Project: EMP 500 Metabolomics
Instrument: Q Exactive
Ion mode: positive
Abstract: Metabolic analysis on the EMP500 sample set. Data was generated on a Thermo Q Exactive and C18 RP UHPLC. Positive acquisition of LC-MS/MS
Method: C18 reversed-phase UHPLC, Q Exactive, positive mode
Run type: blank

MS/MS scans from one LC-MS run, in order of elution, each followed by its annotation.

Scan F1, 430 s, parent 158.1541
57.070 7 C4H9+
98.060 7
98.097 3 C6H12N+ loss of C3H8O
99.081 21 C6H11O+ loss of C3H9N
100.076 25 C5H10NO+ loss of C4H10
102.091 33 C5H12NO+ loss of C4H8
114.091 6 C6H12NO+ loss of C3H8
116.107 4 C6H14NO+ loss of C3H6
117.055 3
117.960 4
135.970 4
141.103 4
142.086 4
158.154 100 C9H20NO+ (precursor)
ID: Likely formula C9H19NO ([M+H]+, ion C9H20NO+).
Chance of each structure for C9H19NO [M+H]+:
- N,N-dibutylformamide, CCCCN(C=O)CCCC 0.08
- N-heptylacetamide, CCCCCCCNC(C)=O 0.05
- 3-methyl-N-propylpentanamide, CCCNC(=O)CC(C)CC 0.05
- none of these 0.82

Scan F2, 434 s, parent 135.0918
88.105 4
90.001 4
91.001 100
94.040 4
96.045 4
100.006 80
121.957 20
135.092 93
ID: Not annotated.

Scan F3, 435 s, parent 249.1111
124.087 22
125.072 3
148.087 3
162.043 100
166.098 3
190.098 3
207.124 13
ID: Unassigned.

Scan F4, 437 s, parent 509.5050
89.060 2
226.217 4
253.264 25 C16H33N2+
254.248 100 C16H32NO+
254.273 3
255.251 3
271.274 21 C16H35N2O+
281.295 25 C18H37N2+
282.279 98 C18H36NO+
283.283 4
299.305 19
310.311 3
322.930 2
509.504 9 C32H65N2O2+ (precursor)
ID: Likely formula C32H64N2O2 ([M+H]+, ion C32H65N2O2+). Class: Fatty Acyls.
Chance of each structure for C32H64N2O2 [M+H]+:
- N-[2-(tetradecanoylamino)ethyl]hexadecanamide, CCCCCCCCCCCCCCCC(=O)NCCNC(=O)CCCCCCCCCCCCC 0.50
- none of these 0.50

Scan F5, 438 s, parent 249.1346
81.070 3
121.966 4
124.087 38 C6H10N3+
125.071 8 C6H9N2O+
125.090 2
139.027 3
148.087 2
162.043 100 C8H6N2O2+•
166.098 7 C8H12N3O+ loss of C4H5NO
190.098 9 C10H12N3O+ loss of C2H5NO
191.082 3
207.124 13 C10H15N4O+ loss of C2H2O
208.108 2
249.135 8 C12H17N4O2+ (precursor)
ID: Ion formula C12H17N4O2+; adduct and structure open. Another ion of the same compound would help confirm this.

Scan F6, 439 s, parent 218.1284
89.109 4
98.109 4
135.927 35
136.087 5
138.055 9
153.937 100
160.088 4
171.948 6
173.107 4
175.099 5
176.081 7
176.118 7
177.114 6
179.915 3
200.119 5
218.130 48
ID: Unknown.

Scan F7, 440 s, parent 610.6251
73.047 3
91.058 3
239.095 3
273.903 2
281.295 31 C18H37N2+
282.279 100 C18H36NO+
283.282 8
285.010 4
299.305 24
309.327 33 C20H41N2+
310.310 86
311.313 10
327.338 20 C20H43N2O+
355.070 4
356.070 3
565.569 27 C36H73N2O2+ loss of C2H7N
566.575 3
ID: Ion formula C38H80N3O2+; adduct and structure open. Another ion of the same compound would help confirm this.

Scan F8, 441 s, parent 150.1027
67.030 1
68.050 8 C4H6N+ loss of C4H6N2
69.045 3 C3H5N2+ loss of C5H7N
80.050 1
82.065 1
83.060 5 C4H7N2+ loss of C4H5N
89.060 3
92.050 1
107.061 3 C6H7N2+ loss of C2H5N
108.056 3 C5H6N3+ loss of C3H6
108.081 1 C7H10N+ loss of CH2N2
109.076 37 C6H9N2+ loss of C2H3N
110.060 11
110.084 19
122.071 1
123.092 5 C7H11N2+ loss of HCN
123.100 1
124.075 1
126.066 1
127.051 1
132.081 1
133.076 26 C8H9N2+ loss of NH3
134.061 1
134.071 7 C7H8N3+ loss of CH4
150.103 100 C8H12N3+ (precursor)
ID: Ion formula C8H12N3+; adduct and structure open.

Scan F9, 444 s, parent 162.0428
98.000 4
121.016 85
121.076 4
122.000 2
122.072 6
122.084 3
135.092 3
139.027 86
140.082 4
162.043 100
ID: No confident match or formula.

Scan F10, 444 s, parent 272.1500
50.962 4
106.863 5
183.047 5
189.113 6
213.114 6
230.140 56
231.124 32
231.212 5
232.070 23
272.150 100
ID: No confident match or formula.

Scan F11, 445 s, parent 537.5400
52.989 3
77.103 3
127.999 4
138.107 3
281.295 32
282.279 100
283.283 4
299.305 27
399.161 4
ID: Unknown.

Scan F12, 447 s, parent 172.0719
59.061 7 C2H7N2+
72.045 10 C3H6NO+
85.076 7 C4H9N2+ loss of C2HNO3
89.071 13 C3H9N2O+ loss of C3HNO2
100.112 6
113.071 2
130.061 100 C4H8N3O2+ loss of C2H2O
131.082 5
172.074 3 C6H10N3O3+ (precursor)
ID: Likely formula C6H9N3O3 ([M+H]+, ion C6H10N3O3+).
Chance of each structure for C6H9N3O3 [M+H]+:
- CC(=O)NC1CNC(=O)NC1=O (in silico) 0.09
- N-(4-methyl-2,5-dioxoimidazolidin-4-yl)acetamide, CC(=O)NC1(C)NC(=O)NC1=O 0.08
- N-[(2,5-dioxoimidazolidin-4-yl)methyl]acetamide, CC(=O)NCC1NC(=O)NC1=O 0.07
- N-(3-methyl-2,5-dioxoimidazolidin-4-yl)acetamide, CC(=O)NC1C(=O)NC(=O)N1C 0.05
- none of these 0.71

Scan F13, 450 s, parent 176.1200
87.044 2
94.065 3 C6H8N+ loss of C4H6N2
95.025 1
107.945 2
109.077 2 C6H9N2+ loss of C4H5N
118.086 2
134.071 7 C7H8N3+ loss of C3H6
135.056 2
135.092 10 C8H11N2+ loss of C2H3N
135.926 2
136.087 3 C7H10N3+ loss of C3H4
136.100 6 C8H12N2+•
137.095 2 C7H11N3+•
148.087 3 C8H10N3+ loss of C2H4
150.103 2 C8H12N3+ loss of C2H2
153.937 6
158.071 3
159.067 2
159.092 3 C10H11N2+ loss of NH3
161.095 2 C9H11N3+•
176.118 100 C10H14N3+ (precursor)
ID: Ion formula C10H14N3+; adduct and structure open.

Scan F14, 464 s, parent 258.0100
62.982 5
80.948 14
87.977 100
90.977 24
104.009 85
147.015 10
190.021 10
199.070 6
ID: Not annotated.

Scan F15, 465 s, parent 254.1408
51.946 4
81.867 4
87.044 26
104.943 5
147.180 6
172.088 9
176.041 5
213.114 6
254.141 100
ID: No annotation.

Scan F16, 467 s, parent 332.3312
58.066 27 C3H8N+
64.978 7
73.088 4
91.054 48 C7H7+
96.103 5
226.016 5
240.269 28 C16H34N+ loss of C7H8
296.028 5
332.331 100 C23H42N+ (precursor)
ID: [M]+ of C23H42N: Benzyl-dimethyl-tetradecylammonium, CCCCCCCCCCCCCC[N+](C)(C)Cc1ccccc1, or an isomer much like it. Class: Benzene and substituted derivatives.
Chance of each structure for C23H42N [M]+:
- Benzyl-dimethyl-tetradecylammonium, CCCCCCCCCCCCCC[N+](C)(C)Cc1ccccc1 0.47
- none of these 0.53

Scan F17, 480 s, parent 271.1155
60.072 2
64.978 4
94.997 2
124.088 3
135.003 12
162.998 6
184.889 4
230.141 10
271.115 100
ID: No annotation.

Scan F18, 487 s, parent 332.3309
57.904 3
58.066 18 C3H8N+
61.996 3
64.978 4
67.018 3
91.054 51 C7H7+
124.862 3
226.000 3
240.269 28 C16H34N+ loss of C7H8
328.004 3
332.331 100 C23H42N+ (precursor)
ID: [M]+ of C23H42N: Benzyl-dimethyl-tetradecylammonium, CCCCCCCCCCCCCC[N+](C)(C)Cc1ccccc1, or an isomer much like it. Class: Benzene and substituted derivatives.
Chance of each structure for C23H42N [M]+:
- Benzyl-dimethyl-tetradecylammonium, CCCCCCCCCCCCCC[N+](C)(C)Cc1ccccc1 0.47
- none of these 0.53

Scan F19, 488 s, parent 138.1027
56.050 2 C3H6N+ loss of C4H6N2
57.045 2 C2H5N2+ loss of C5H7N
70.066 1 C4H8N+ loss of C3H4N2
80.050 1 C5H6N+ loss of C2H6N2
94.065 1 C6H8N+ loss of CH4N2
95.061 1 C5H7N2+ loss of C2H5N
96.056 1 C4H6N3+ loss of C3H6
96.081 3 C6H10N+ loss of CH2N2
97.076 7 C5H9N2+ loss of C2H3N
98.060 2
98.071 1 C4H8N3+ loss of C3H4
98.097 2 C6H12N+ loss of CN2
110.071 1 C5H8N3+ loss of C2H4
111.055 1
111.092 2 C6H11N2+ loss of HCN
121.076 5 C7H9N2+ loss of NH3
122.097 1
138.103 100 C7H12N3+ (precursor)
ID: Ion formula C7H12N3+; adduct and structure open.

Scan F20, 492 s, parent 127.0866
56.050 5 C3H6N+ loss of C3H5NO
58.066 13 C3H8N+ loss of C3H3NO
59.061 89 C2H7N2+ loss of C4H4O
60.045 7 C2H6NO+ loss of C4H5N
67.055 3
68.050 29 C4H6N+ loss of C2H5NO
69.034 28 C4H5O+ loss of C2H6N2
69.070 11 C5H9+ loss of CH2N2O
70.066 11 C4H8N+ loss of C2H3NO
71.061 3
72.081 3
82.065 13 C5H8N+ loss of CH3NO
83.061 3
84.045 5 C4H6NO+ loss of C2H5N
84.081 9 C5H10N+ loss of HNCO
85.040 21 C3H5N2O+ loss of C3H6
85.047 4
85.065 17 C5H9O+ loss of CH2N2
85.076 94 C4H9N2+ loss of C2H2O
86.035 2
86.060 14 C4H8NO+ loss of C2H3N
86.097 36
99.056 3
99.092 24 C5H11N2+ loss of CO
109.076 5 C6H9N2+ loss of H2O
110.060 9 C6H8NO+ loss of NH3
110.097 12
127.087 100 C6H11N2O+ (precursor)
ID: Likely formula C6H10N2O ([M+H]+, ion C6H11N2O+).
Chance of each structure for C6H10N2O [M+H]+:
- 2,4-dimethyl-4,5-dihydro-1H-pyrimidin-6-one, CC1=NC(C)CC(=O)N1 0.23
- 2-methyl-1,4,5,6-tetrahydro-1,3-diazepin-7-one, CC1=NCCCC(=O)N1 0.06
- none of these 0.71

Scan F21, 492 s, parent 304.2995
58.066 17 C3H8N+
90.977 3
91.054 51 C7H7+
92.057 1
101.071 2
212.238 27 C14H30N+ loss of C7H8
213.241 2
304.300 100 C21H38N+ (precursor)
ID: [M]+ of C21H38N: Benzododecinium, CCCCCCCCCCCC[N+](C)(C)Cc1ccccc1, or an isomer much like it. Class: Benzene and substituted derivatives.
Chance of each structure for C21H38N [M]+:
- Benzododecinium, CCCCCCCCCCCC[N+](C)(C)Cc1ccccc1 0.48
- none of these 0.52

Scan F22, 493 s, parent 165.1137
57.034 2
59.061 4 C2H7N2+
61.029 2
66.034 4 C4H4N+ loss of C4H9N3
69.034 8
81.042 2
82.065 2
83.061 64 C4H7N2+ loss of C4H6N2
84.045 2
85.029 3
99.044 2
107.061 10 C6H7N2+ loss of C2H6N2
109.076 2
111.044 2
115.964 2
123.092 5 C7H11N2+ loss of CH2N2
124.087 60 C6H10N3+ loss of C2H3N
124.112 2
125.071 8
125.082 19 C5H9N4+ loss of C3H4
142.967 4
147.066 1
147.092 7
148.087 65 C8H10N3+ loss of NH3
149.071 2
149.082 3 C7H9N4+ loss of CH4
149.091 2
165.114 100 C8H13N4+ (precursor)
ID: Ion formula C8H13N4+; adduct and structure open.
